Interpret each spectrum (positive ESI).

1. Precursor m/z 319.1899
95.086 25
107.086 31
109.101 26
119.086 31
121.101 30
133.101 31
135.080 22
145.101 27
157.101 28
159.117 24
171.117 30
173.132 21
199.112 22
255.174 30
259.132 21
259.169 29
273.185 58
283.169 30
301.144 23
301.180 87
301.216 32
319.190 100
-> Ion formula C19H27O4+; adduct and structure open. Estimated probability 1.00. tR 9.1 min.
Peak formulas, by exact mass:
- 95.086 C7H11+
- 107.086 C8H11+
- 109.101 C8H13+
- 119.086 C9H11+
- 157.101 C12H13+
- 159.117 C12H15+
- 171.117 C13H15+
- 173.132 C13H17+
- 199.112 C14H15O+
- 255.174 C18H23O+ (loss of CH2O2 + H2O)
- 259.132 C16H19O3+ (loss of C3H8O)
- 259.169 C17H23O2+ (loss of C2H4O2)
- 273.185 C18H25O2+ (loss of CH2O2)
- 283.169 C19H23O2+ (loss of 2 H2O)
- 301.180 C19H25O3+ (loss of H2O)
- 319.190 C19H27O4+ precursor

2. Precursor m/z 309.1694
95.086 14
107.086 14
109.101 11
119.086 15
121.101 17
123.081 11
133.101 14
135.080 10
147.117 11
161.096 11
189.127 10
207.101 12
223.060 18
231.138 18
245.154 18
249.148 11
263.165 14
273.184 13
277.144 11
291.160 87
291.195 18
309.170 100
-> Ion formula C17H25O5+; adduct and structure open. Estimated probability 0.99. tR 8.9 min.
Peak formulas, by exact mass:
- 95.086 C7H11+
- 107.086 C8H11+
- 109.101 C8H13+
- 119.086 C9H11+
- 147.117 C11H15+
- 189.127 C13H17O+
- 207.101 C12H15O3+
- 223.060 C11H11O5+ (loss of C6H14)
- 231.138 C15H19O2+ (loss of C2H6O3)
- 245.154 C16H21O2+ (loss of CH2O2 + H2O)
- 249.148 C15H21O3+ (loss of C2H4O2)
- 263.165 C16H23O3+ (loss of CH2O2)
- 277.144 C16H21O4+ (loss of CH4O)
- 291.160 C17H23O4+ (loss of H2O)
- 309.170 C17H25O5+ precursor

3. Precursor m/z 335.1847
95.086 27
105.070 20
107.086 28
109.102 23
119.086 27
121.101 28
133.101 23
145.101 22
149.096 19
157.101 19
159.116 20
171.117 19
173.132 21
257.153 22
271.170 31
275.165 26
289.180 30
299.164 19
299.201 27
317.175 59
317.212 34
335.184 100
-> Ion formula C19H27O5+; adduct and structure open. Estimated probability 1.00. tR 8.9 min.
Peak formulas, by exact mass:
- 95.086 C7H11+
- 105.070 C8H9+
- 107.086 C8H11+
- 109.102 C8H13+
- 119.086 C9H11+
- 149.096 C10H13O+
- 157.101 C12H13+
- 159.116 C12H15+
- 171.117 C13H15+
- 173.132 C13H17+
- 257.153 C17H21O2+ (loss of C2H6O3)
- 271.170 C18H23O2+ (loss of CH2O2 + H2O)
- 275.165 C17H23O3+ (loss of C2H4O2)
- 289.180 C18H25O3+ (loss of CH2O2)
- 299.164 C19H23O3+ (loss of 2 H2O)
- 317.175 C19H25O4+ (loss of H2O)
- 335.184 C19H27O5+ precursor

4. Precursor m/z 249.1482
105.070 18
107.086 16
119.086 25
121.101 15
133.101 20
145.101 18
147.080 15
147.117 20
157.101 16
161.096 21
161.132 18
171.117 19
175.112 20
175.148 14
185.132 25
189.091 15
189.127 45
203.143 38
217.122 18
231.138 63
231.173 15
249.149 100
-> Ion formula C15H21O3+; adduct and structure open. Estimated probability 1.00. tR 9.0 min.
Peak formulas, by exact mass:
- 105.070 C8H9+
- 107.086 C8H11+
- 119.086 C9H11+
- 147.080 C10H11O+
- 147.117 C11H15+
- 157.101 C12H13+ (loss of C3H8O3)
- 161.132 C12H17+ (loss of C3H4O3)
- 171.117 C13H15+ (loss of C2H6O3)
- 175.112 C12H15O+ (loss of C3H6O2)
- 175.148 C13H19+ (loss of C2H2O3)
- 185.132 C14H17+ (loss of CH2O2 + H2O)
- 189.091 C12H13O2+ (loss of C3H8O)
- 189.127 C13H17O+ (loss of C2H4O2)
- 203.143 C14H19O+ (loss of CH2O2)
- 217.122 C14H17O2+ (loss of CH4O)
- 231.138 C15H19O2+ (loss of H2O)
- 249.149 C15H21O3+ precursor

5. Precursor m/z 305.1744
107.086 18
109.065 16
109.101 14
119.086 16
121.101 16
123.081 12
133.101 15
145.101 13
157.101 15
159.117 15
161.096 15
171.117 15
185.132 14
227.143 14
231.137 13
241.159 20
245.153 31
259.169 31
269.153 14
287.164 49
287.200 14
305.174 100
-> Ion formula C18H25O4+; adduct and structure open. Estimated probability 1.00. tR 9.0 min.
Peak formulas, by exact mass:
- 107.086 C8H11+
- 109.065 C7H9O+
- 109.101 C8H13+
- 119.086 C9H11+
- 157.101 C12H13+
- 159.117 C12H15+
- 171.117 C13H15+
- 185.132 C14H17+
- 227.143 C16H19O+ (loss of C2H6O3)
- 241.159 C17H21O+ (loss of CH2O2 + H2O)
- 245.153 C16H21O2+ (loss of C2H4O2)
- 259.169 C17H23O2+ (loss of CH2O2)
- 269.153 C18H21O2+ (loss of 2 H2O)
- 287.164 C18H23O3+ (loss of H2O)
- 305.174 C18H25O4+ precursor

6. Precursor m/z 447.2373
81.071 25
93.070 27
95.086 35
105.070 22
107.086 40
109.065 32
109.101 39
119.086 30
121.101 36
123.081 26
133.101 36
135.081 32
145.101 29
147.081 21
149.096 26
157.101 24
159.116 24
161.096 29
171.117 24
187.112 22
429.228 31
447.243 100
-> [M+H]+ of C25H34O7. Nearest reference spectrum Atranone B, COC1=C(C(C)C)C2CC=C(C)C3OC(C)(O)C4C(=O)OC(=C(C)CCC2(C)OC1=O)C34; the fit is partial, so an isomer is as likely. tR 8.9 min.
Peak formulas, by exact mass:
- 81.071 C6H9+
- 93.070 C7H9+
- 95.086 C7H11+
- 105.070 C8H9+
- 107.086 C8H11+
- 109.065 C7H9O+
- 109.101 C8H13+
- 119.086 C9H11+
- 147.081 C10H11O+
- 149.096 C10H13O+
- 157.101 C12H13+
- 159.116 C12H15+
- 171.117 C13H15+
- 447.243 C25H35O7+ precursor

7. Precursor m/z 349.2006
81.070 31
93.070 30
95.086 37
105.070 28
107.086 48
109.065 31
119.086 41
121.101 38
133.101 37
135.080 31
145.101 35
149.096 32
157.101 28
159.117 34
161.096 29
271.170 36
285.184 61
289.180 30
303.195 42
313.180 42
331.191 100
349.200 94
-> C20H29O5+; most likely C20H28O5 as [M+H]+. No structure assigned. Estimated probability 0.88. tR 9.0 min.
Peak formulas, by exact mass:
- 81.070 C6H9+
- 93.070 C7H9+
- 95.086 C7H11+
- 105.070 C8H9+
- 107.086 C8H11+
- 109.065 C7H9O+
- 119.086 C9H11+
- 149.096 C10H13O+
- 157.101 C12H13+
- 159.117 C12H15+
- 271.170 C18H23O2+ (loss of C2H6O3)
- 285.184 C19H25O2+ (loss of CH2O2 + H2O)
- 289.180 C18H25O3+ (loss of C2H4O2)
- 303.195 C19H27O3+ (loss of CH2O2)
- 313.180 C20H25O3+ (loss of 2 H2O)
- 331.191 C20H27O4+ (loss of H2O)
- 349.200 C20H29O5+ precursor

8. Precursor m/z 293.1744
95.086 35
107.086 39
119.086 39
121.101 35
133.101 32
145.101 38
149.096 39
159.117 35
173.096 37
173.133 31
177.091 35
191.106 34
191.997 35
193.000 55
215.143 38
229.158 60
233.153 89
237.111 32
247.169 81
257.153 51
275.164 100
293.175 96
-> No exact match. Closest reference: parthenolide, C=C1C(=O)OC2C1CCC(C)=CCCC1(C)OC21 ([M+H]+ 249.1485), shifted by +44.0262 (+C2H4O). Likely C17H24O4, observed as [M+H]+. The formula is firmer than the structure. tR 9.0 min.
Peak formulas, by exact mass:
- 95.086 C7H11+
- 107.086 C8H11+
- 119.086 C9H11+
- 149.096 C10H13O+
- 159.117 C12H15+
- 173.096 C12H13O+
- 177.091 C11H13O2+
- 191.106 C12H15O2+
- 215.143 C15H19O+ (loss of C2H6O3)
- 229.158 C16H21O+ (loss of CH2O2 + H2O)
- 233.153 C15H21O2+ (loss of C2H4O2)
- 247.169 C16H23O2+ (loss of CH2O2)
- 257.153 C17H21O2+ (loss of 2 H2O)
- 275.164 C17H23O3+ (loss of H2O)
- 293.175 C17H25O4+ precursor

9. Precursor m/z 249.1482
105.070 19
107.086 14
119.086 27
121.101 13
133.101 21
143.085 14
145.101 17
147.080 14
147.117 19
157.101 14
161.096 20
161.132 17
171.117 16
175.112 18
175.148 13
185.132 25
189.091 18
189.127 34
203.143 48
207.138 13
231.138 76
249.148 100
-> C15H21O3+; most likely C15H20O3 as [M+H]+. No structure assigned. Estimated probability 0.81. tR 8.8 min.
Peak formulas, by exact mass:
- 105.070 C8H9+
- 107.086 C8H11+
- 119.086 C9H11+
- 143.085 C11H11+
- 147.080 C10H11O+
- 147.117 C11H15+
- 157.101 C12H13+ (loss of C3H8O3)
- 161.132 C12H17+ (loss of C3H4O3)
- 171.117 C13H15+ (loss of C2H6O3)
- 175.112 C12H15O+ (loss of C3H6O2)
- 175.148 C13H19+ (loss of C2H2O3)
- 185.132 C14H17+ (loss of CH2O2 + H2O)
- 189.091 C12H13O2+ (loss of C3H8O)
- 189.127 C13H17O+ (loss of C2H4O2)
- 203.143 C14H19O+ (loss of CH2O2)
- 207.138 C13H19O2+ (loss of C2H2O)
- 231.138 C15H19O2+ (loss of H2O)
- 249.148 C15H21O3+ precursor

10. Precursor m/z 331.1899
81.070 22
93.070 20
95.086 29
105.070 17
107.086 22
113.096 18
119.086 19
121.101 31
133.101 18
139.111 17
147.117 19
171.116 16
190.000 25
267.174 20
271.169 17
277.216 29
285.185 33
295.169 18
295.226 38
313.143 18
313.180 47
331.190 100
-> Ion formula C20H27O4+; adduct and structure open. Estimated probability 1.00. tR 9.0 min.
Peak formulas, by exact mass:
- 81.070 C6H9+
- 93.070 C7H9+
- 95.086 C7H11+
- 105.070 C8H9+
- 107.086 C8H11+
- 113.096 C7H13O+
- 119.086 C9H11+
- 139.111 C9H15O+
- 147.117 C11H15+
- 171.116 C13H15+
- 267.174 C19H23O+ (loss of CH2O2 + H2O)
- 271.169 C18H23O2+ (loss of C2H4O2)
- 285.185 C19H25O2+ (loss of CH2O2)
- 295.169 C20H23O2+ (loss of 2 H2O)
- 313.180 C20H25O3+ (loss of H2O)
- 331.190 C20H27O4+ precursor

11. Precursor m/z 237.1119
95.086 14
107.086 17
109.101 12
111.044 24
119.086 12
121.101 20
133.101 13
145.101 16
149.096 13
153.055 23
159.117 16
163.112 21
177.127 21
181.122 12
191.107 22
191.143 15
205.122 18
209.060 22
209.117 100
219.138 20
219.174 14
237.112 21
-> Ion formula C13H17O4+; adduct and structure open. Estimated probability 0.99. tR 9.1 min.
Peak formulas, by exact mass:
- 95.086 C7H11+
- 107.086 C8H11+
- 109.101 C8H13+
- 111.044 C6H7O2+
- 119.086 C9H11+
- 149.096 C10H13O+ (loss of C3H4O3)
- 153.055 C8H9O3+ (loss of C5H8O)
- 159.117 C12H15+ (loss of CH2O4)
- 163.112 C11H15O+ (loss of C2H2O3)
- 181.122 C11H17O2+ (loss of C2O2)
- 191.107 C12H15O2+ (loss of CH2O2)
- 209.117 C12H17O3+ (loss of CO)
- 237.112 C13H17O4+ precursor

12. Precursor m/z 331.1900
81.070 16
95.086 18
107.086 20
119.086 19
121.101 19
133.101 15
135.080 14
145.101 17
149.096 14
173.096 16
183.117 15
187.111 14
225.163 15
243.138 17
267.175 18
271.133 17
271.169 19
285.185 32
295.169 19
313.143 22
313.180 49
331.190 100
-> Ion formula C20H27O4+; adduct and structure open. Estimated probability 1.00. tR 8.9 min.
Peak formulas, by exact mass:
- 81.070 C6H9+
- 95.086 C7H11+
- 107.086 C8H11+
- 119.086 C9H11+
- 149.096 C10H13O+
- 173.096 C12H13O+
- 183.117 C14H15+
- 187.111 C13H15O+
- 225.163 C17H21+
- 243.138 C16H19O2+ (loss of C4H8O2)
- 267.175 C19H23O+ (loss of CH2O2 + H2O)
- 271.133 C17H19O3+ (loss of C3H8O)
- 271.169 C18H23O2+ (loss of C2H4O2)
- 285.185 C19H25O2+ (loss of CH2O2)
- 295.169 C20H23O2+ (loss of 2 H2O)
- 313.180 C20H25O3+ (loss of H2O)
- 331.190 C20H27O4+ precursor

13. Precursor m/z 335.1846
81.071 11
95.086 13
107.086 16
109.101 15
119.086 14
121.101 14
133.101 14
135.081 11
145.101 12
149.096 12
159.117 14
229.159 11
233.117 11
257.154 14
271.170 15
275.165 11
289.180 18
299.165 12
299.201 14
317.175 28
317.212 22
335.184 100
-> Ion formula C19H27O5+; adduct and structure open. Estimated probability 1.00. tR 8.8 min.
Peak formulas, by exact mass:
- 81.071 C6H9+
- 95.086 C7H11+
- 107.086 C8H11+
- 109.101 C8H13+
- 119.086 C9H11+
- 149.096 C10H13O+
- 159.117 C12H15+
- 229.159 C16H21O+
- 233.117 C14H17O3+
- 257.154 C17H21O2+ (loss of C2H6O3)
- 271.170 C18H23O2+ (loss of CH2O2 + H2O)
- 275.165 C17H23O3+ (loss of C2H4O2)
- 289.180 C18H25O3+ (loss of CH2O2)
- 299.165 C19H23O3+ (loss of 2 H2O)
- 317.175 C19H25O4+ (loss of H2O)
- 335.184 C19H27O5+ precursor

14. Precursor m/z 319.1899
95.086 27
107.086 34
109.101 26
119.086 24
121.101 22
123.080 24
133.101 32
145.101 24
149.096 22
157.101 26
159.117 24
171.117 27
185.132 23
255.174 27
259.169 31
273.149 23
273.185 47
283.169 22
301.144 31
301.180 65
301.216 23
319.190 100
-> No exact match. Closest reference: parthenolide, C=C1C(=O)OC2C1CCC(C)=CCCC1(C)OC21 ([M+H]+ 249.1485), shifted by +70.0419 (+C4H6O). So [M+H]+ of C19H26O4. The link is tentative. tR 9.0 min.
Peak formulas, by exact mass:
- 95.086 C7H11+
- 107.086 C8H11+
- 109.101 C8H13+
- 119.086 C9H11+
- 149.096 C10H13O+
- 157.101 C12H13+
- 159.117 C12H15+
- 171.117 C13H15+
- 185.132 C14H17+
- 255.174 C18H23O+ (loss of CH2O2 + H2O)
- 259.169 C17H23O2+ (loss of C2H4O2)
- 273.149 C17H21O3+ (loss of C2H6O)
- 273.185 C18H25O2+ (loss of CH2O2)
- 283.169 C19H23O2+ (loss of 2 H2O)
- 301.180 C19H25O3+ (loss of H2O)
- 319.190 C19H27O4+ precursor

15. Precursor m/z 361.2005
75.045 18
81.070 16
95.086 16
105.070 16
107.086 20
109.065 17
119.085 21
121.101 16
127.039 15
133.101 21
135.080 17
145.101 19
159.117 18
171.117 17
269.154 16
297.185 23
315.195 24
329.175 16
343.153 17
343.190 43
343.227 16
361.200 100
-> Ion formula C21H29O5+; adduct and structure open. Estimated probability 0.99. tR 8.9 min.
Peak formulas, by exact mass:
- 75.045 C3H7O2+
- 81.070 C6H9+
- 95.086 C7H11+
- 105.070 C8H9+
- 107.086 C8H11+
- 109.065 C7H9O+
- 119.085 C9H11+
- 127.039 C6H7O3+
- 159.117 C12H15+
- 171.117 C13H15+
- 269.154 C18H21O2+ (loss of C3H8O3)
- 297.185 C20H25O2+ (loss of CH2O2 + H2O)
- 315.195 C20H27O3+ (loss of CH2O2)
- 329.175 C20H25O4+ (loss of CH4O)
- 343.190 C21H27O4+ (loss of H2O)
- 361.200 C21H29O5+ precursor

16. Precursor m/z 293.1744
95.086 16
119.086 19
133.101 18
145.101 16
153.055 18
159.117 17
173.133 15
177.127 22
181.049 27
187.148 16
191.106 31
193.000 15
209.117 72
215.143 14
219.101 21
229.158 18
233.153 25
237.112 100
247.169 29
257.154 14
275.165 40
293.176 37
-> Ion formula C17H25O4+; adduct and structure open. Estimated probability 1.00. tR 9.1 min.
Peak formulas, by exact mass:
- 95.086 C7H11+
- 119.086 C9H11+
- 153.055 C8H9O3+
- 159.117 C12H15+
- 173.133 C13H17+
- 177.127 C12H17O+
- 181.049 C9H9O4+
- 187.148 C14H19+
- 191.106 C12H15O2+
- 209.117 C12H17O3+ (loss of C5H8O)
- 215.143 C15H19O+ (loss of C2H6O3)
- 219.101 C13H15O3+ (loss of C4H10O)
- 229.158 C16H21O+ (loss of CH2O2 + H2O)
- 233.153 C15H21O2+ (loss of C2H4O2)
- 237.112 C13H17O4+ (loss of C4H8)
- 247.169 C16H23O2+ (loss of CH2O2)
- 257.154 C17H21O2+ (loss of 2 H2O)
- 275.165 C17H23O3+ (loss of H2O)
- 293.176 C17H25O4+ precursor

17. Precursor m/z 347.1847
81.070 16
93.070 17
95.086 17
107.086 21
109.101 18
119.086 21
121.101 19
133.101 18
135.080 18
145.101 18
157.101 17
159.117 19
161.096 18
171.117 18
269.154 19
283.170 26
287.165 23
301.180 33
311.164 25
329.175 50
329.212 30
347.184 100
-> Ion formula C20H27O5+; adduct and structure open. Estimated probability 1.00. tR 9.0 min.
Peak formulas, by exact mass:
- 81.070 C6H9+
- 93.070 C7H9+
- 95.086 C7H11+
- 107.086 C8H11+
- 109.101 C8H13+
- 119.086 C9H11+
- 157.101 C12H13+
- 159.117 C12H15+
- 171.117 C13H15+
- 269.154 C18H21O2+ (loss of C2H6O3)
- 283.170 C19H23O2+ (loss of CH2O2 + H2O)
- 287.165 C18H23O3+ (loss of C2H4O2)
- 301.180 C19H25O3+ (loss of CH2O2)
- 311.164 C20H23O3+ (loss of 2 H2O)
- 329.175 C20H25O4+ (loss of H2O)
- 347.184 C20H27O5+ precursor

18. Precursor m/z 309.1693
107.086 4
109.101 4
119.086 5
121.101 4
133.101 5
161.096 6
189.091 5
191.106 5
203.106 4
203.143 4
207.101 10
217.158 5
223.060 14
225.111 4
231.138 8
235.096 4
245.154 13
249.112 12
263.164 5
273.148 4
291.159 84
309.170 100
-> C17H25O5+; most likely C17H24O5 as [M+H]+. No structure assigned. Estimated probability 0.96. tR 9.0 min.
Peak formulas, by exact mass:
- 107.086 C8H11+
- 109.101 C8H13+
- 119.086 C9H11+
- 189.091 C12H13O2+
- 191.106 C12H15O2+
- 203.106 C13H15O2+
- 203.143 C14H19O+
- 207.101 C12H15O3+
- 217.158 C15H21O+ (loss of C2H4O4)
- 223.060 C11H11O5+ (loss of C6H14)
- 231.138 C15H19O2+ (loss of C2H6O3)
- 235.096 C13H15O4+ (loss of C4H10O)
- 245.154 C16H21O2+ (loss of CH2O2 + H2O)
- 249.112 C14H17O4+ (loss of C3H8O)
- 263.164 C16H23O3+ (loss of CH2O2)
- 273.148 C17H21O3+ (loss of 2 H2O)
- 291.159 C17H23O4+ (loss of H2O)
- 309.170 C17H25O5+ precursor

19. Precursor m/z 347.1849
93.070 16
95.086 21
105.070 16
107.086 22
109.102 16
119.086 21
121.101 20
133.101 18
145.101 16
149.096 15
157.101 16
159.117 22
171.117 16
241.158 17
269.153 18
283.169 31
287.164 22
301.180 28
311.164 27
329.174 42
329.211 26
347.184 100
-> Ion formula C20H27O5+; adduct and structure open. Estimated probability 1.00. tR 8.9 min.
Peak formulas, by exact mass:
- 93.070 C7H9+
- 95.086 C7H11+
- 105.070 C8H9+
- 107.086 C8H11+
- 109.102 C8H13+
- 119.086 C9H11+
- 149.096 C10H13O+
- 157.101 C12H13+
- 159.117 C12H15+
- 171.117 C13H15+
- 269.153 C18H21O2+ (loss of C2H6O3)
- 283.169 C19H23O2+ (loss of CH2O2 + H2O)
- 287.164 C18H23O3+ (loss of C2H4O2)
- 301.180 C19H25O3+ (loss of CH2O2)
- 311.164 C20H23O3+ (loss of 2 H2O)
- 329.174 C20H25O4+ (loss of H2O)
- 347.184 C20H27O5+ precursor

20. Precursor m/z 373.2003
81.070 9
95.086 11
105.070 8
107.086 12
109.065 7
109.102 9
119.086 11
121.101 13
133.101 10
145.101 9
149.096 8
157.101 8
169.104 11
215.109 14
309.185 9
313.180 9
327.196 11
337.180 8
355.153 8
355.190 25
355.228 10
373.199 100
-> Ion formula C22H29O5+; adduct and structure open. Estimated probability 0.99. tR 8.9 min.
Peak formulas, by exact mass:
- 81.070 C6H9+
- 95.086 C7H11+
- 105.070 C8H9+
- 107.086 C8H11+
- 109.065 C7H9O+
- 109.102 C8H13+
- 119.086 C9H11+
- 149.096 C10H13O+
- 157.101 C12H13+
- 309.185 C21H25O2+ (loss of CH2O2 + H2O)
- 313.180 C20H25O3+ (loss of C2H4O2)
- 327.196 C21H27O3+ (loss of CH2O2)
- 337.180 C22H25O3+ (loss of 2 H2O)
- 355.190 C22H27O4+ (loss of H2O)
- 373.199 C22H29O5+ precursor

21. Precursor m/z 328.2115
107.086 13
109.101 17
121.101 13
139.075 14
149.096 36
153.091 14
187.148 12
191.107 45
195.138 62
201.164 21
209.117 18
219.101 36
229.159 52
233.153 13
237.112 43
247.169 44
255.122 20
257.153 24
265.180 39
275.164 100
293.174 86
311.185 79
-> C17H30NO5+; most likely C17H26O5 as [M+NH4]+. No structure assigned. Estimated probability 0.96. tR 8.8 min.
Peak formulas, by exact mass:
- 107.086 C8H11+
- 109.101 C8H13+
- 139.075 C8H11O2+
- 149.096 C10H13O+
- 153.091 C9H13O2+
- 187.148 C14H19+
- 195.138 C12H19O2+
- 201.164 C15H21+
- 209.117 C12H17O3+
- 229.159 C16H21O+ (loss of CH9NO4)
- 233.153 C15H21O2+ (loss of C2H9NO3)
- 247.169 C16H23O2+ (loss of CH7NO3)
- 255.122 C13H19O5+ (loss of C4H11N)
- 257.153 C17H21O2+ (loss of H9NO3)
- 265.180 C16H25O3+ (loss of CH5NO2)
- 275.164 C17H23O3+ (loss of 2 H2O + NH3)
- 293.174 C17H25O4+ (loss of H2O + NH3)
- 311.185 C17H27O5+ (loss of NH3)

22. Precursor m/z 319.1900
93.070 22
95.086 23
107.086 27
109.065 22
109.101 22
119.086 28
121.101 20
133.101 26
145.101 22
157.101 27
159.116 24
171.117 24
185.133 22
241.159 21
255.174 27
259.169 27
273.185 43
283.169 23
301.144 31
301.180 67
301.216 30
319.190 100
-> Ion formula C19H27O4+; adduct and structure open. Estimated probability 1.00. tR 8.9 min.
Peak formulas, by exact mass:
- 93.070 C7H9+
- 95.086 C7H11+
- 107.086 C8H11+
- 109.065 C7H9O+
- 109.101 C8H13+
- 119.086 C9H11+
- 157.101 C12H13+
- 159.116 C12H15+
- 171.117 C13H15+
- 185.133 C14H17+
- 241.159 C17H21O+ (loss of C2H6O3)
- 255.174 C18H23O+ (loss of CH2O2 + H2O)
- 259.169 C17H23O2+ (loss of C2H4O2)
- 273.185 C18H25O2+ (loss of CH2O2)
- 283.169 C19H23O2+ (loss of 2 H2O)
- 301.180 C19H25O3+ (loss of H2O)
- 319.190 C19H27O4+ precursor

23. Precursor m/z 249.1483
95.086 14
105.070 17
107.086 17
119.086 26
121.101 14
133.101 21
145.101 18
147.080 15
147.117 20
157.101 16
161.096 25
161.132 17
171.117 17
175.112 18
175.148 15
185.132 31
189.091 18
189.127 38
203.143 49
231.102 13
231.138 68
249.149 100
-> C15H21O3+; most likely C15H20O3 as [M+H]+. No structure assigned. Estimated probability 0.81. tR 8.9 min.
Peak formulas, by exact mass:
- 95.086 C7H11+
- 105.070 C8H9+
- 107.086 C8H11+
- 119.086 C9H11+
- 147.080 C10H11O+
- 147.117 C11H15+
- 157.101 C12H13+ (loss of C3H8O3)
- 161.132 C12H17+ (loss of C3H4O3)
- 171.117 C13H15+ (loss of C2H6O3)
- 175.112 C12H15O+ (loss of C3H6O2)
- 175.148 C13H19+ (loss of C2H2O3)
- 185.132 C14H17+ (loss of CH2O2 + H2O)
- 189.091 C12H13O2+ (loss of C3H8O)
- 189.127 C13H17O+ (loss of C2H4O2)
- 203.143 C14H19O+ (loss of CH2O2)
- 231.138 C15H19O2+ (loss of H2O)
- 249.149 C15H21O3+ precursor

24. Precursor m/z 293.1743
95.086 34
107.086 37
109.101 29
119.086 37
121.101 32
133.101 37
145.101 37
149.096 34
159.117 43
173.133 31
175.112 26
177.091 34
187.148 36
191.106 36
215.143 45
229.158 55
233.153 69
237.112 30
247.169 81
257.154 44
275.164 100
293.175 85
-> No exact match. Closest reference: parthenolide, C=C1C(=O)OC2C1CCC(C)=CCCC1(C)OC21 ([M+H]+ 249.1485), shifted by +44.0262 (+C2H4O). That gives C17H24O4 ([M+H]+). The link is tentative. Co-elutes with scan 21, which gives this ion as a fragment: possibly formed in the source. tR 8.9 min.
Peak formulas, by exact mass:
- 95.086 C7H11+
- 107.086 C8H11+
- 109.101 C8H13+
- 119.086 C9H11+
- 149.096 C10H13O+
- 159.117 C12H15+
- 175.112 C12H15O+
- 177.091 C11H13O2+
- 187.148 C14H19+
- 191.106 C12H15O2+
- 215.143 C15H19O+ (loss of C2H6O3)
- 229.158 C16H21O+ (loss of CH2O2 + H2O)
- 233.153 C15H21O2+ (loss of C2H4O2)
- 247.169 C16H23O2+ (loss of CH2O2)
- 257.154 C17H21O2+ (loss of 2 H2O)
- 275.164 C17H23O3+ (loss of H2O)
- 293.175 C17H25O4+ precursor

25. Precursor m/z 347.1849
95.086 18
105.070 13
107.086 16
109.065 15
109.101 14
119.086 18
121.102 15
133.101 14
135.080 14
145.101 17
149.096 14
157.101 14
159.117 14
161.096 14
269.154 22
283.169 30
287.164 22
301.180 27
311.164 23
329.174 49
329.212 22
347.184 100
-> Ion formula C20H27O5+; adduct and structure open. Estimated probability 1.00. tR 8.8 min.
Peak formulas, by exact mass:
- 95.086 C7H11+
- 105.070 C8H9+
- 107.086 C8H11+
- 109.065 C7H9O+
- 109.101 C8H13+
- 119.086 C9H11+
- 149.096 C10H13O+
- 157.101 C12H13+
- 159.117 C12H15+
- 269.154 C18H21O2+ (loss of C2H6O3)
- 283.169 C19H23O2+ (loss of CH2O2 + H2O)
- 287.164 C18H23O3+ (loss of C2H4O2)
- 301.180 C19H25O3+ (loss of CH2O2)
- 311.164 C20H23O3+ (loss of 2 H2O)
- 329.174 C20H25O4+ (loss of H2O)
- 347.184 C20H27O5+ precursor

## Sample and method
Source given for the study: environmental samples
Mass spectrometer: Q Exactive
Preparation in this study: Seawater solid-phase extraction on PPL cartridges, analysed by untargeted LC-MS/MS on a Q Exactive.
Run details: extract: PPL solid-phase extraction; material: coastal sea water DOM
Study: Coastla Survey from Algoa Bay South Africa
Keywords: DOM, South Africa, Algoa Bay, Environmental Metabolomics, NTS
